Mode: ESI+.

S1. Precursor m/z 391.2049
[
116.0700 193 (C5H10NO2+)
164.1081 169
212.1278 263 (C11H18NO3+)
216.1233 143 (C10H18NO4+)
230.1385 1000 (C11H20NO4+)
231.1417 108
248.1497 115 (C11H22NO5+)
307.1641 386 (C16H23N2O4+)
309.1801 178 (C16H25N2O4+)
355.1875 337 (C17H27N2O6+)
]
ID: Likely formula C17H30N2O8 ([M+H]+, ion C17H31N2O8+). Likely class: Carboxylic acids and derivatives. Confidence 0.92. RT = 1.7 min.
Structure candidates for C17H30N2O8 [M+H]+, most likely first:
CC(C)CC(NCC(=O)C(O)C(O)C(O)CO)C(=O)N1CCCC1C(=O)O (in silico): 17%
CCC(C)C(NCC(=O)C(O)C(O)C(O)CO)C(=O)N1CCCC1C(=O)O (in silico): 3%
other: 80%

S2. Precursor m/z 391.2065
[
98.0949 78 (C6H12N+)
116.0700 161 (C5H10NO2+)
164.1075 118 (C10H14NO+)
212.1273 205 (C11H18NO3+)
229.1534 104 (C11H21N2O3+)
230.1384 1000 (C11H20NO4+)
231.1425 97
307.1652 247 (C16H23N2O4+)
355.1865 346 (C17H27N2O6+)
373.1969 100 (C17H29N2O7+)
]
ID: Likely formula C17H30N2O8 ([M+H]+, ion C17H31N2O8+). Likely class: Carboxylic acids and derivatives. Confidence 0.93. RT = 1.8 min.
Structure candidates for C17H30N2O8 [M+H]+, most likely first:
CC(C)CC(NCC(=O)C(O)C(O)C(O)CO)C(=O)N1CCCC1C(=O)O (in silico): 17%
CCC(C)C(NCC(=O)C(O)C(O)C(O)CO)C(=O)N1CCCC1C(=O)O (in silico): 3%
other: 80%

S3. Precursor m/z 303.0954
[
110.0592 54 (C6H8NO+)
130.0493 84 (C5H8NO3+)
157.0753 79 (C10H9N2+)
195.0912 85 (C13H11N2+)
197.1078 143 (C13H13N2+)
198.1146 267
223.0874 67 (C14H11N2O+)
241.0974 274 (C14H13N2O2+)
242.1039 170
303.0973 1000 (precursor)
]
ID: Best formula C15H14N2O5 as [M+H]+; not identified further. RT = 2.8 min

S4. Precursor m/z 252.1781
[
121.0757 63 (C7H9N2+)
135.0904 112 (C8H11N2+)
136.0626 132
149.0707 89 (C8H9N2O+)
163.0862 204 (C9H11N2O+)
164.0944 220
165.1013 79 (C9H13N2O+)
177.1013 58 (C10H13N2O+)
193.1336 1000 (C11H17N2O+)
194.1366 137
]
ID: Likely formula C12H21N5O ([M+H]+, ion C12H22N5O+). Likely class: Diazines. Confidence 0.96. RT = 3.8 min.
Structure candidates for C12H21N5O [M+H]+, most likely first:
CC(C)C1C(=O)C(CCCNC(=N)N)=NC=C1N: 21%
CCC(C)c1ncc(CCCNC(=N)N)[nH]c1=O (in silico): 9%
Arglecin, CC(C)Cc1ncc(CCCNC(=N)N)[nH]c1=O: 7%
other: 63%

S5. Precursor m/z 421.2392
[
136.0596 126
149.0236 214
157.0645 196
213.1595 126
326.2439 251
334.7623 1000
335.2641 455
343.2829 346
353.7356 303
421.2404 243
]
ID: No annotation. RT = 5.0 min

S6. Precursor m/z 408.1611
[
158.0454 103 (C6H8NO4+)
159.0440 461 (C10H7O2+)
173.0593 71 (C11H9O2+)
176.0554 72 (C6H10NO5+)
197.0960 71 (C14H13O+)
215.1068 1000 (C14H15O2+)
216.1101 148
226.1075 74 (C11H16NO4+)
232.1333 309 (C14H18NO2+)
233.1170 152 (C14H17O3+)
]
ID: Likely formula C20H25NO8 ([M+H]+, ion C20H26NO8+). Confidence 0.98. RT = 6.5 min.
Structure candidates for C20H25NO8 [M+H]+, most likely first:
CC(C)CC(NC(=O)C(O)C1OC(=O)CC1O)C1Cc2cccc(O)c2C(=O)O1 (in silico): 17%
other: 83%

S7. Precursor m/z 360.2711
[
104.0330 584 (C3H6NO3+)
113.0952 350 (C7H13O+)
117.0688 333 (C9H9+)
133.0998 206 (C10H13+)
266.2478 423 (C17H32NO+)
278.2474 626 (C18H32NO+)
296.2577 1000 (C18H34NO2+)
314.2695 448 (C18H36NO3+)
342.2633 337 (C19H36NO4+)
360.2735 383 (precursor)
]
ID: Likely formula C19H37NO5 ([M+H]+, ion C19H38NO5+). Confidence 0.97. RT = 7.8 min.
Structure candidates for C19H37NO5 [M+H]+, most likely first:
2-amino-3-hydroxy-2-(hydroxymethyl)-12-oxooctadecanoic acid, CCCCCCC(=O)CCCCCCCCC(O)C(N)(CO)C(=O)O: 43%
CCCCCCCCCCCC=CCC(O)C(O)C(N)(CO)C(=O)O (in silico): 3%
other: 54%

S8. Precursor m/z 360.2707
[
104.0329 480 (C3H6NO3+)
113.0951 308 (C7H13O+)
133.1003 216 (C10H13+)
266.2475 457 (C17H32NO+)
278.2477 659 (C18H32NO+)
296.2580 1000 (C18H34NO2+)
297.2610 169
314.2685 340 (C18H36NO3+)
342.2638 311 (C19H36NO4+)
360.2752 158 (precursor)
]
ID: Likely formula C19H37NO5 ([M+H]+, ion C19H38NO5+). Confidence 0.99. RT = 7.9 min.
Structure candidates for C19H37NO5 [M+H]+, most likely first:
2-amino-3-hydroxy-2-(hydroxymethyl)-12-oxooctadecanoic acid, CCCCCCC(=O)CCCCCCCCC(O)C(N)(CO)C(=O)O: 43%
CCCCCCCCCCCC=CCC(O)C(O)C(N)(CO)C(=O)O (in silico): 3%
other: 54%

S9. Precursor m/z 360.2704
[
104.0333 427 (C3H6NO3+)
113.0955 312 (C7H13O+)
133.1003 205 (C10H13+)
266.2478 431 (C17H32NO+)
278.2476 669 (C18H32NO+)
296.2583 1000 (C18H34NO2+)
297.2621 213
314.2697 378 (C18H36NO3+)
342.2635 353 (C19H36NO4+)
360.2740 191 (precursor)
]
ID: Likely formula C19H37NO5 ([M+H]+, ion C19H38NO5+). Confidence 0.99. RT = 7.9 min.
Structure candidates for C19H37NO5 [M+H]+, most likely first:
2-amino-3-hydroxy-2-(hydroxymethyl)-12-oxooctadecanoic acid, CCCCCCC(=O)CCCCCCCCC(O)C(N)(CO)C(=O)O: 43%
CCCCCCCCCCCC=CCC(O)C(O)C(N)(CO)C(=O)O (in silico): 3%
other: 54%

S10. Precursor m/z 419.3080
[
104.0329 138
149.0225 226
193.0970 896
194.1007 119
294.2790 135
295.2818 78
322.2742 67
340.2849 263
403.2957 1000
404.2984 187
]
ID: No confident match or formula. RT = 8.0 min

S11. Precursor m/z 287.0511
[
171.0438 187 (C11H7O2+)
188.0466 403
199.0389 253 (C12H7O3+)
227.0338 250 (C13H7O4+)
244.0367 889
245.0403 146
255.0284 294
272.0316 1000
273.0352 173
287.0548 865 (precursor)
]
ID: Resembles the [M+H]+ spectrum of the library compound (COc1cc(O)cc2oc3cc(O)ccc3c(=O)c12, m/z 259.0601); the precursor differs by +CO. Likely C15H10O6, observed as [M+H]+. The scaffold is a hypothesis. RT = 8.2 min

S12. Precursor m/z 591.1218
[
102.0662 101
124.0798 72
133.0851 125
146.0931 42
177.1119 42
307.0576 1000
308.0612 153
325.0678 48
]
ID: Composition C32H24NaO10+; not identified further. Confidence 0.99. RT = 8.5 min

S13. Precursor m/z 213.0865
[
103.0541 216 (C8H7+)
107.0484 1000 (C7H7O+)
121.0266 149 (C7H5O2+)
135.0425 459 (C8H7O2+)
152.0610 756
165.0689 611 (C13H9+)
166.0757 223
167.0862 380 (C13H11+)
176.0626 175
177.0717 137
]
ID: Composition C14H13O2+; not identified further. Confidence 0.92. RT = 8.9 min

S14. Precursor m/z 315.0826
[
224.0464 382
252.0416 348
254.0569 344
257.0443 331 (C14H9O5+)
271.0595 835 (C15H11O5+)
282.0524 916
283.0232 225
285.0396 702 (C15H9O6+)
300.0625 298
315.0863 1000 (precursor)
]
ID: Likely formula C17H14O6 ([M+H]+, ion C17H15O6+). Confidence 0.81. RT = 9.0 min

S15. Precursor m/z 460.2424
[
98.9820 121 (H4O4P+)
129.0683 58 (C10H9+)
131.0848 154 (C10H11+)
233.0909 68 (C10H18O4P+)
245.1902 55 (C17H25O+)
250.1419 186 (C14H20NO3+)
288.2346 165
319.2263 1000 (C20H31O3+)
320.2290 215
460.2438 162 (precursor)
]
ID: lysophosphatidylethanolamine; LPE 17:4; C22H38NO7P; [M+H]+. RT = 9.0 min

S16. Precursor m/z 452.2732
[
155.0095 51 (C3H8O5P+)
280.2632 104 (C18H34NO+)
311.2579 1000 (C19H35O3+)
312.2614 190
]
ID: Level 3: LPE 16:1 | C21H42NO7P | [M+H]+. RT = 9.9 min

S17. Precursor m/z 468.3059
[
95.0846 81 (C7H11+)
98.9833 94 (H4O4P+)
102.0665 172
124.0793 192
133.0857 159 (C6H13O3+)
267.1388 119
299.2577 607 (C18H35O3+)
300.2615 129
327.2893 1000 (C20H39O3+)
328.2917 176
]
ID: LPE 17:0, C22H46NO7P, [M+H]+; lysophosphatidylethanolamine by its class-specific fragments. Branching and the place of the chain on the backbone are not determined. RT = 10.8 min

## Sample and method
Species: Photorhabdus or Xenorhabdus
Mass spectrometer: impact
Preparation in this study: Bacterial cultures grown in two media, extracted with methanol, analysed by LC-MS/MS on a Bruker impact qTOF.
This injection: method: Bruker impact qTOF LC-MS/MS; material: bacterial culture extract; extract: methanol
Study: PhotoXeno Thai screen
